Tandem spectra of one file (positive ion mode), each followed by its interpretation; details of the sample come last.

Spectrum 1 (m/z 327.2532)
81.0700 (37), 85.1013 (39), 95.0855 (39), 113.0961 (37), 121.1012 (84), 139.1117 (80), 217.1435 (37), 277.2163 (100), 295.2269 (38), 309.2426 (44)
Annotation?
Likely formula C19H34O4 ([M+H]+, ion C19H35O4+). Class: Fatty Acyls. Elutes at 9.7 min.
Peaks:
  81.0700 C6H9+
  85.1013 C6H13+
  95.0855 C7H11+
  113.0961 C7H13O+
  121.1012 C9H13+
  139.1117 C9H15O+
  217.1435 C11H21O4+
  277.2163 C18H29O2+ (CH6O2 lost)
  295.2269 C18H31O3+ (CH4O lost)
  309.2426 C19H33O3+ (H2O lost)

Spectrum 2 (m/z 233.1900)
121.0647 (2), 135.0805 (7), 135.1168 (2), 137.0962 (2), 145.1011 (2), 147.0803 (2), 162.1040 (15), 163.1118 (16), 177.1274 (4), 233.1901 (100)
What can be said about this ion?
Composition C16H25O+; not identified further. Elutes at 10.5 min.
Peaks:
  121.0647 C8H9O+
  135.0805 C9H11O+ (C7H14 lost)
  135.1168 C10H15+ (C6H10O lost)
  137.0962 C9H13O+ (C7H12 lost)
  145.1011 C11H13+ (C5H12O lost)
  147.0803 C10H11O+ (C6H14 lost)
  162.1040 C11H14O+•
  163.1118 C11H15O+ (C5H10 lost)
  177.1274 C12H17O+ (C4H8 lost)
  233.1901 C16H25O+ precursor

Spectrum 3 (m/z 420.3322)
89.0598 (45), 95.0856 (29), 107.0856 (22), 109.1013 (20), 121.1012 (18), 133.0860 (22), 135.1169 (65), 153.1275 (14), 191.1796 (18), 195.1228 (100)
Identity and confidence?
Likely formula C22H42O6 ([M+NH4]+, ion C22H46NO6+). Elutes at 9.8 min.
Peaks:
  95.0856 C7H11+
  107.0856 C8H11+
  109.1013 C8H13+
  121.1012 C9H13+
  135.1169 C10H15+
  153.1275 C10H17O+
  191.1796 C14H23+
  195.1228 C8H19O5+

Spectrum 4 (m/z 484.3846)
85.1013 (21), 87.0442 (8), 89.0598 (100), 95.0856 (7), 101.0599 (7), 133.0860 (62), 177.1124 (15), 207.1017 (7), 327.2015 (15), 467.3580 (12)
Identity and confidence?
Likely formula C24H50O8 ([M+NH4]+, ion C24H54NO8+). Class: Organooxygen compounds. Elutes at 10.4 min.
Peaks:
  85.1013 C6H13+
  87.0442 C4H7O2+
  89.0598 C4H9O2+
  95.0856 C7H11+
  101.0599 C5H9O2+
  133.0860 C6H13O3+
  177.1124 C8H17O4+
  207.1017 C12H15O3+
  327.2015 C14H31O8+
  467.3580 C24H51O8+ (NH3 lost)
Structure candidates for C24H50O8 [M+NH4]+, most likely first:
  0.50 CCCCCCCCCCOCCOCCOCCOCCOCCOCCOCCO
  0.50 none of these

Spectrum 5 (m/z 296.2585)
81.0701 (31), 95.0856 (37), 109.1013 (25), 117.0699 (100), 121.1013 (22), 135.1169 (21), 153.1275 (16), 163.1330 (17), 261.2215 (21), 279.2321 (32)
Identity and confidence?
Composition C18H34NO2+; not identified further. Elutes at 10.4 min.
Peaks:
  81.0701 C6H9+
  95.0856 C7H11+
  109.1013 C8H13+
  117.0699 C9H9+
  121.1013 C9H13+
  135.1169 C10H15+
  153.1275 C10H17O+
  261.2215 C18H29O+ (H2O + NH3 lost)
  279.2321 C18H31O2+ (NH3 lost)

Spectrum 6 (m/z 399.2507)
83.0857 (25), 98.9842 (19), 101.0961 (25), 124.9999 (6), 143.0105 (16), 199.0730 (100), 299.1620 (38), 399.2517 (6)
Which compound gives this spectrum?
[M+H]+, C18H39O7P, CCCCOCCOP(=O)(OCCOCCCC)OCCOCCCC, Tri(butoxyethyl)phosphate [level 2]. Class: Organic acids and derivatives / Organic phosphoric acids and derivatives. Elutes at 10.5 min.
Peaks:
  83.0857 C6H11+
  98.9842 H4O4P+
  101.0961 C6H13O+ (piece *CCOCCCC)
  124.9999 C2H6O4P+
  143.0105 C2H8O5P+
  199.0730 C6H16O5P+
  299.1620 C12H28O6P+ (piece *OP(=O)(OCCOCCCC)OCCOCCCC)
  399.2517 C18H40O7P+ precursor

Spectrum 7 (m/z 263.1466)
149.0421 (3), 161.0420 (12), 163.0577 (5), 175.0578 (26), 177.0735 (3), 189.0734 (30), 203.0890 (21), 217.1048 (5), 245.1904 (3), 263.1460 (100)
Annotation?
Likely formula C16H22OS ([M+H]+, ion C16H23OS+). Elutes at 9.9 min.
Peaks:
  149.0421 C9H9S+
  161.0420 C10H9S+
  163.0577 C10H11S+
  175.0578 C11H11S+ (C5H12O lost)
  177.0735 C11H13S+ (C5H10O lost)
  189.0734 C12H13S+ (C4H10O lost)
  203.0890 C13H15S+ (C3H8O lost)
  217.1048 C14H17S+ (C2H6O lost)
  263.1460 C16H23OS+ precursor
Structure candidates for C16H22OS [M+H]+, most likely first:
  0.11 CC1(C)CCCC2(C)c3ccccc3S(=O)CC12 (in silico)
  0.89 none of these

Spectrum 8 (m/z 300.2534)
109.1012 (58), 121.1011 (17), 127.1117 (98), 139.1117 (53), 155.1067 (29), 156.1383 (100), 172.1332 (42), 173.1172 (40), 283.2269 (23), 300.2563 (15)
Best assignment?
Composition C17H34NO3+; not identified further. Elutes at 10.1 min.
Peaks:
  109.1012 C8H13+
  121.1011 C9H13+
  127.1117 C8H15O+
  139.1117 C9H15O+
  155.1067 C9H15O2+
  156.1383 C9H18NO+
  172.1332 C9H18NO2+
  173.1172 C9H17O3+
  283.2269 C17H31O3+ (NH3 lost)
  300.2563 C17H34NO3+ precursor

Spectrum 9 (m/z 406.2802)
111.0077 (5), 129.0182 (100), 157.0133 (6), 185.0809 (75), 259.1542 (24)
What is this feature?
Likely formula C20H36O7 ([M+NH4]+, ion C20H40NO7+). Class: Carboxylic acids and derivatives. Elutes at 10.6 min.
Peaks:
  111.0077 C5H3O3+
  129.0182 C5H5O4+
  157.0133 C6H5O5+
  185.0809 C9H13O4+
  259.1542 C13H23O5+
Structure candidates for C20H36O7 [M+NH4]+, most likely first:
  0.28 CCCCCCOC(=O)C(O)(CC(=O)OCCCC)CC(=O)OCCCC
  0.15 CCCCCCOC(=O)CC(O)(CC(=O)OCCCC)C(=O)OCCCC (in silico)
  0.04 tributyl 2-ethoxypropane-1,2,3-tricarboxylate, CCCCOC(=O)CC(CC(=O)OCCCC)(OCC)C(=O)OCCCC
  0.53 none of these

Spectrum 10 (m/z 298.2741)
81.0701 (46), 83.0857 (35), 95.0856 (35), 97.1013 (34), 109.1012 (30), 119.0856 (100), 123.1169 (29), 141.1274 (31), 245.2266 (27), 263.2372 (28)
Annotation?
Composition C18H36NO2+; not identified further. Class: Fatty Acyls. Elutes at 10.5 min.
Peaks:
  81.0701 C6H9+
  83.0857 C6H11+
  95.0856 C7H11+
  97.1013 C7H13+
  109.1012 C8H13+
  119.0856 C9H11+
  123.1169 C9H15+
  141.1274 C9H17O+
  245.2266 C18H29+ (2 H2O + NH3 lost)
  263.2372 C18H31O+ (H2O + NH3 lost)

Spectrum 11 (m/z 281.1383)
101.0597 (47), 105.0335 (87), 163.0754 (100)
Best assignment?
Likely formula C15H20O5 ([M+H]+, ion C15H21O5+). Class: Benzene and substituted derivatives. Elutes at 9.7 min.
Peaks:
  101.0597 C5H9O2+
  105.0335 C7H5O+
  163.0754 C10H11O2+

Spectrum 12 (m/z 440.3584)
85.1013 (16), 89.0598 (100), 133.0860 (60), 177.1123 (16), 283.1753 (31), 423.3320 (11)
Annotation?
Likely formula C22H46O7 ([M+NH4]+, ion C22H50NO7+). Class: Organooxygen compounds. Elutes at 10.4 min.
Peaks:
  85.1013 C6H13+
  89.0598 C4H9O2+
  133.0860 C6H13O3+
  177.1123 C8H17O4+
  283.1753 C12H27O7+
  423.3320 C22H47O7+ (NH3 lost)
Structure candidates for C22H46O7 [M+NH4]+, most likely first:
  0.45 CCCCCCCCCCOCCOCCOCCOCCOCCOCCO
  0.06 CC(C)CCCCCCCOCCOCCOCCOCCOCCOCCO
  0.49 none of these

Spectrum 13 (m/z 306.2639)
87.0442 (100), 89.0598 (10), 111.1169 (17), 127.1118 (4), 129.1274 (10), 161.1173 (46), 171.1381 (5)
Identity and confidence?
Likely formula C16H32O4 ([M+NH4]+, ion C16H36NO4+). Elutes at 10.7 min.
Peaks:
  87.0442 C4H7O2+
  111.1169 C8H15+
  127.1118 C8H15O+
  129.1274 C8H17O+
  161.1173 C8H17O3+

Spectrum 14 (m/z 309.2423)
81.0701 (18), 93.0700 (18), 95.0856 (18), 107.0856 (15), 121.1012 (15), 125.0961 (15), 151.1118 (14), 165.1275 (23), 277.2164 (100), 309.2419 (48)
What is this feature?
Composition C19H33O3+; not identified further. Class: Fatty Acyls. Elutes at 10.2 min.
Peaks:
  81.0701 C6H9+
  93.0700 C7H9+
  95.0856 C7H11+
  107.0856 C8H11+
  121.1012 C9H13+
  125.0961 C8H13O+
  151.1118 C10H15O+
  165.1275 C11H17O+
  277.2164 C18H29O2+ (CH4O lost)
  309.2419 C19H33O3+ precursor

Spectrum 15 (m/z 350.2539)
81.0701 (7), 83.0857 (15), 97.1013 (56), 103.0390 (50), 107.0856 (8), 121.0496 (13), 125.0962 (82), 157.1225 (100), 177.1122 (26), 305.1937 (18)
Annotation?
Composition C17H36NO6+; not identified further. Elutes at 10.3 min.
Peaks:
  81.0701 C6H9+
  83.0857 C6H11+
  97.1013 C7H13+
  103.0390 C4H7O3+
  107.0856 C8H11+
  121.0496 C4H9O4+
  125.0962 C8H13O+
  157.1225 C9H17O2+
  177.1122 C8H17O4+

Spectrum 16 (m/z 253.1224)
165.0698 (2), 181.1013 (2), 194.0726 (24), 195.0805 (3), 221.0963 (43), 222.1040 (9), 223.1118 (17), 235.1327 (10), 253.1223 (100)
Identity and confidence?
Composition C17H17O2+; not identified further. Elutes at 10.4 min.
Peaks:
  165.0698 C13H9+ (C4H8O2 lost)
  181.1013 C14H13+ (C3H4O2 lost)
  194.0726 C14H10O+•
  195.0805 C14H11O+ (C3H6O lost)
  221.0963 C16H13O+ (CH4O lost)
  222.1040 C16H14O+•
  223.1118 C16H15O+ (CH2O lost)
  253.1223 C17H17O2+ precursor

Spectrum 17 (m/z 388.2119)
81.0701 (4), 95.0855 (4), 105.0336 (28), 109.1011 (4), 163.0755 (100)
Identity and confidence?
Composition C22H30NO5+; not identified further. Elutes at 10.5 min.
Peaks:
  81.0701 C6H9+
  95.0855 C7H11+
  105.0336 C7H5O+
  109.1011 C8H13+
  163.0755 C10H11O2+

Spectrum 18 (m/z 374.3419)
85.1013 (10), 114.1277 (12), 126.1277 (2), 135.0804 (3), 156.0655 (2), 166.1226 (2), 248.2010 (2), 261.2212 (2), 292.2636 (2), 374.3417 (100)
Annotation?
Likely formula C25H43NO ([M+H]+, ion C25H44NO+). Class: Benzene and substituted derivatives. Elutes at 9.8 min.
Peaks:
  85.1013 C6H13+
  114.1277 C7H16N+
  126.1277 C8H16N+
  135.0804 C9H11O+
  166.1226 C10H16NO+
  248.2010 C16H26NO+
  261.2212 C18H29O+
  292.2636 C19H34NO+ (C6H10 lost)
  374.3417 C25H44NO+ precursor

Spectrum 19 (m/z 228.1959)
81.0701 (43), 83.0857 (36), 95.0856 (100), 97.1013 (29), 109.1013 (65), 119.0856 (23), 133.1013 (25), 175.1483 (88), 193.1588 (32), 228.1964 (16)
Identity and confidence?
Composition C13H26NO2+; not identified further. Class: Fatty Acyls. Elutes at 10.3 min.
Peaks:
  81.0701 C6H9+
  83.0857 C6H11+
  95.0856 C7H11+
  97.1013 C7H13+
  109.1013 C8H13+
  119.0856 C9H11+
  133.1013 C10H13+ (C3H13NO2 lost)
  175.1483 C13H19+ (2 H2O + NH3 lost)
  193.1588 C13H21O+ (H2O + NH3 lost)
  228.1964 C13H26NO2+ precursor

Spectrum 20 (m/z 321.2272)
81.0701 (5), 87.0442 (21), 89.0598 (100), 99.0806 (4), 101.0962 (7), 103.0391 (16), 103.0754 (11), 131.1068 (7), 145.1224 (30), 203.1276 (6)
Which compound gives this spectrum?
Likely formula C16H32O6 ([M+H]+, ion C16H33O6+). Elutes at 10.0 min.
Peaks:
  81.0701 C6H9+
  87.0442 C4H7O2+
  89.0598 C4H9O2+
  99.0806 C6H11O+
  101.0962 C6H13O+
  103.0391 C4H7O3+
  103.0754 C5H11O2+
  131.1068 C7H15O2+
  145.1224 C8H17O2+
  203.1276 C10H19O4+

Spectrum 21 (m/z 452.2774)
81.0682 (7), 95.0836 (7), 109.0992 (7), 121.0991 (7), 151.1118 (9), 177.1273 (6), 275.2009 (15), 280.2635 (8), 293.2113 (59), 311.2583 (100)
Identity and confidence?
[M+H]+ of LPE 16:1, C21H42NO7P (rule-based lipid annotation). Elutes at 9.9 min.
Peaks:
  151.1118 C10H15O+
  177.1273 C12H17O+
  275.2009 C18H27O2+
  280.2635 C18H34NO+
  293.2113 C18H29O3+
  311.2583 C19H35O3+

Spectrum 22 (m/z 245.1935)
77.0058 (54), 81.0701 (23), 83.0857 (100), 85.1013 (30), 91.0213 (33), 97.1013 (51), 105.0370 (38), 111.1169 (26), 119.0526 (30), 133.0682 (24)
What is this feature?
Unknown. Elutes at 10.1 min.

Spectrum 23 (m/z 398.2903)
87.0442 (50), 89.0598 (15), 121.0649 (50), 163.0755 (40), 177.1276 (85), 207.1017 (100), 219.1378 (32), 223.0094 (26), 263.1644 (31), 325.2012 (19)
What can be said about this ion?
Likely formula C22H36O5 ([M+NH4]+, ion C22H40NO5+). Elutes at 10.6 min.
Peaks:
  87.0442 C4H7O2+
  121.0649 C8H9O+
  163.0755 C10H11O2+
  177.1276 C12H17O+
  207.1017 C12H15O3+
  325.2012 C18H29O5+ (C4H11N lost)
Structure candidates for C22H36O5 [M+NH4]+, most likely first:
  0.10 CCCCOCCOCCOC(=O)CCc1cc(C)c(O)c(C(C)(C)C)c1 (in silico)
  0.90 none of these

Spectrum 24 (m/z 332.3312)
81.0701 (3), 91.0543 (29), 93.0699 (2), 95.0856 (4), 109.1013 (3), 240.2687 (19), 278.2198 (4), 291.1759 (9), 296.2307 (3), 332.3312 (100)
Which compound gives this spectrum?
Composition C23H42N+; not identified further. Class: Benzene and substituted derivatives. Elutes at 10.2 min.
Peaks:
  81.0701 C6H9+
  91.0543 C7H7+
  93.0699 C7H9+
  95.0856 C7H11+
  109.1013 C8H13+
  240.2687 C16H34N+ (C7H8 lost)
  332.3312 C23H42N+ precursor

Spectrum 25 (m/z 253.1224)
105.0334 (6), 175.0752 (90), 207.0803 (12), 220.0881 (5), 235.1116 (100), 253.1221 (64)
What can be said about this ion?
Likely formula C17H16O2 ([M+H]+, ion C17H17O2+). Elutes at 9.9 min.
Peaks:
  105.0334 C7H5O+
  175.0752 C11H11O2+ (C6H6 lost)
  207.0803 C15H11O+ (C2H6O lost)
  235.1116 C17H15O+ (H2O lost)
  253.1221 C17H17O2+ precursor

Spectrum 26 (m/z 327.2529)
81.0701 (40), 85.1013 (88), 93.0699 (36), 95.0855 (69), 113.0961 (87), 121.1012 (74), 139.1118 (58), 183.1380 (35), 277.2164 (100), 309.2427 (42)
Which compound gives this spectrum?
Composition C19H35O4+; not identified further. Class: Fatty Acyls. Elutes at 10.2 min.
Peaks:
  81.0701 C6H9+
  85.1013 C6H13+
  93.0699 C7H9+
  95.0855 C7H11+
  113.0961 C7H13O+
  121.1012 C9H13+
  139.1118 C9H15O+
  183.1380 C11H19O2+
  277.2164 C18H29O2+ (CH6O2 lost)
  309.2427 C19H33O3+ (H2O lost)

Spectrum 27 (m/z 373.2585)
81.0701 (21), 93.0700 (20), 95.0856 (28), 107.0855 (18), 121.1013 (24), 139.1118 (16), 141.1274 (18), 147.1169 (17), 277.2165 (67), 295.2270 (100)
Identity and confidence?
Likely formula C20H36O6 ([M+H]+, ion C20H37O6+). Elutes at 9.7 min.
Peaks:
  81.0701 C6H9+
  93.0700 C7H9+
  95.0856 C7H11+
  107.0855 C8H11+
  121.1013 C9H13+
  139.1118 C9H15O+
  141.1274 C9H17O+
  147.1169 C11H15+
  277.2165 C18H29O2+ (C2H8O4 lost)
  295.2270 C18H31O3+ (C2H6O3 lost)

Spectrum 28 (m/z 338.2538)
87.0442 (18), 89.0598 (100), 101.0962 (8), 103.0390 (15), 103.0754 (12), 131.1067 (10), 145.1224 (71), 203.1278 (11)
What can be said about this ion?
Likely formula C16H32O6 ([M+NH4]+, ion C16H36NO6+). Elutes at 10.0 min.
Peaks:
  87.0442 C4H7O2+
  89.0598 C4H9O2+
  101.0962 C6H13O+
  103.0390 C4H7O3+
  103.0754 C5H11O2+
  131.1067 C7H15O2+
  145.1224 C8H17O2+
Structure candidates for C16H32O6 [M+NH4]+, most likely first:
  0.46 2-(2-butoxyethoxy)ethyl 2-(2-butoxyethoxy)acetate, CCCCOCCOCCOC(=O)COCCOCCCC
  0.54 none of these

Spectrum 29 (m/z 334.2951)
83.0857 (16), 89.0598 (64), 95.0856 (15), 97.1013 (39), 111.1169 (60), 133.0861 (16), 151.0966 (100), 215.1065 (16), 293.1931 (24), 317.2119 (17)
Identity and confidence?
Likely formula C18H36O4 ([M+NH4]+, ion C18H40NO4+). Elutes at 10.7 min.
Peaks:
  83.0857 C6H11+
  95.0856 C7H11+
  97.1013 C7H13+
  111.1169 C8H15+
  151.0966 C6H15O4+
Structure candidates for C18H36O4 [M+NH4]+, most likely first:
  0.27 2-[2-(2-dodec-1-enoxyethoxy)ethoxy]ethanol, CCCCCCCCCCC=COCCOCCOCCO
  0.73 none of these

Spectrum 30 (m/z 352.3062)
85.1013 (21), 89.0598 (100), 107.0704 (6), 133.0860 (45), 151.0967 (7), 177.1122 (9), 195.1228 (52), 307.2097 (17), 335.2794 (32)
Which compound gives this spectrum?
Likely formula C18H38O5 ([M+NH4]+, ion C18H42NO5+). Class: Organooxygen compounds. Elutes at 10.4 min.
Peaks:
  85.1013 C6H13+
  107.0704 C4H11O3+
  151.0967 C6H15O4+
  195.1228 C8H19O5+
  335.2794 C18H39O5+ (NH3 lost)
Structure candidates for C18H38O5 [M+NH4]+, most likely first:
  0.37 2-[2-[2-(2-decoxyethoxy)ethoxy]ethoxy]ethanol, CCCCCCCCCCOCCOCCOCCOCCO
  0.05 2-[2-[2-[2-(8-methylnonoxy)ethoxy]ethoxy]ethoxy]ethanol, CC(C)CCCCCCCOCCOCCOCCOCCO
  0.58 none of these

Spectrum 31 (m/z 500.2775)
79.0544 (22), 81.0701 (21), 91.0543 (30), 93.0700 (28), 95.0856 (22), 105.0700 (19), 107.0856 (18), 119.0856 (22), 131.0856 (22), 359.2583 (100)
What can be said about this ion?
lysophosphatidylethanolamine; LPE 20:5; C25H42NO7P; [M+H]+. Elutes at 9.8 min.
Peaks:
  79.0544 C6H7+
  81.0701 C6H9+
  91.0543 C7H7+
  93.0700 C7H9+
  95.0856 C7H11+
  105.0700 C8H9+
  107.0856 C8H11+
  119.0856 C9H11+
  131.0856 C10H11+
  359.2583 C23H35O3+

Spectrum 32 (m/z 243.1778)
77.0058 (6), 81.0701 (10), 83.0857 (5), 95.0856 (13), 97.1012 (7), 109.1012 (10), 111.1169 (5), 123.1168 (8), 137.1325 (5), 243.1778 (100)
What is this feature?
Composition C14H27OS+; not identified further. Elutes at 10.0 min.
Peaks:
  77.0058 C2H5OS+
  81.0701 C6H9+
  83.0857 C6H11+
  95.0856 C7H11+
  97.1012 C7H13+
  109.1012 C8H13+
  111.1169 C8H15+
  123.1168 C9H15+
  137.1325 C10H17+
  243.1778 C14H27OS+ precursor

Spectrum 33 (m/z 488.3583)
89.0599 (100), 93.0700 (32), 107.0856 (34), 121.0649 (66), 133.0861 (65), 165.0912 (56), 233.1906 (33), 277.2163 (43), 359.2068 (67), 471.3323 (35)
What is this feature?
Composition C26H50NO7+; not identified further. Class: Benzene and substituted derivatives. Elutes at 10.5 min.
Peaks:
  93.0700 C7H9+
  107.0856 C8H11+
  121.0649 C8H9O+
  165.0912 C10H13O2+
  233.1906 C16H25O+
  359.2068 C18H31O7+
  471.3323 C26H47O7+ (NH3 lost)

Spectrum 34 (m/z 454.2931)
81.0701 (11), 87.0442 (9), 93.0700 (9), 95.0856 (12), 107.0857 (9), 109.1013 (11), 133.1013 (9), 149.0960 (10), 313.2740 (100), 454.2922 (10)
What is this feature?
[M+H]+ of LPE 16:0, C21H44NO7P (rule-based lipid annotation). Elutes at 10.3 min.
Peaks:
  81.0701 C6H9+
  87.0442 C4H7O2+
  93.0700 C7H9+
  95.0856 C7H11+
  107.0857 C8H11+
  109.1013 C8H13+
  133.1013 C10H13+
  149.0960 C10H13O+
  313.2740 C19H37O3+
  454.2922 C21H45NO7P+ precursor

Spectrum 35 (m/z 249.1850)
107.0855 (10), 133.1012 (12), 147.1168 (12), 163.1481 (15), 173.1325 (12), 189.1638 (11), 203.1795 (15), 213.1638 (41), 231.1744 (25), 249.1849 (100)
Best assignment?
Composition C16H25O2+; not identified further. Elutes at 10.0 min.
Peaks:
  107.0855 C8H11+
  133.1012 C10H13+
  147.1168 C11H15+
  163.1481 C12H19+ (C4H6O2 lost)
  173.1325 C13H17+ (C3H8O2 lost)
  189.1638 C14H21+ (C2H4O2 lost)
  203.1795 C15H23+ (CH2O2 lost)
  213.1638 C16H21+ (2 H2O lost)
  231.1744 C16H23O+ (H2O lost)
  249.1849 C16H25O2+ precursor

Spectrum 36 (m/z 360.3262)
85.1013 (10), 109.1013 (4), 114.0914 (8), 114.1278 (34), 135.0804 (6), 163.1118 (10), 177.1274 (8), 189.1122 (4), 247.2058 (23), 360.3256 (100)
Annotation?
Likely formula C24H41NO ([M+H]+, ion C24H42NO+). Elutes at 9.8 min.
Peaks:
  85.1013 C6H13+
  109.1013 C8H13+
  114.0914 C6H12NO+
  114.1278 C7H16N+
  135.0804 C9H11O+
  163.1118 C11H15O+
  177.1274 C12H17O+
  247.2058 C17H27O+
  360.3256 C24H42NO+ precursor

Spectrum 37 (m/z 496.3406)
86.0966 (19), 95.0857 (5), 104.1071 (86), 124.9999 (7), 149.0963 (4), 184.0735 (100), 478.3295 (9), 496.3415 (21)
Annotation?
Level 3: LPC 16:0 | C24H50NO7P | [M+H]+. Elutes at 10.3 min.
Peaks:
  86.0966 C5H12N+
  95.0857 C7H11+
  104.1071 C5H14NO+
  124.9999 C2H6O4P+
  149.0963 C10H13O+
  184.0735 C5H15NO4P+
  478.3295 C24H49NO6P+ (H2O lost)
  496.3415 C24H51NO7P+ precursor

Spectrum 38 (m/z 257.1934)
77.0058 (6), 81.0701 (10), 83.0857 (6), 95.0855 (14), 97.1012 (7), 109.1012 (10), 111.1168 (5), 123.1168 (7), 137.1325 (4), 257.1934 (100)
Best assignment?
Likely formula C15H28OS ([M+H]+, ion C15H29OS+). Elutes at 10.3 min.
Peaks:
  77.0058 C2H5OS+
  81.0701 C6H9+
  83.0857 C6H11+
  95.0855 C7H11+
  97.1012 C7H13+
  109.1012 C8H13+
  111.1168 C8H15+
  123.1168 C9H15+
  137.1325 C10H17+
  257.1934 C15H29OS+ precursor

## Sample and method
Source given for the study: environmental samples
Instrument: Q Exactive
Study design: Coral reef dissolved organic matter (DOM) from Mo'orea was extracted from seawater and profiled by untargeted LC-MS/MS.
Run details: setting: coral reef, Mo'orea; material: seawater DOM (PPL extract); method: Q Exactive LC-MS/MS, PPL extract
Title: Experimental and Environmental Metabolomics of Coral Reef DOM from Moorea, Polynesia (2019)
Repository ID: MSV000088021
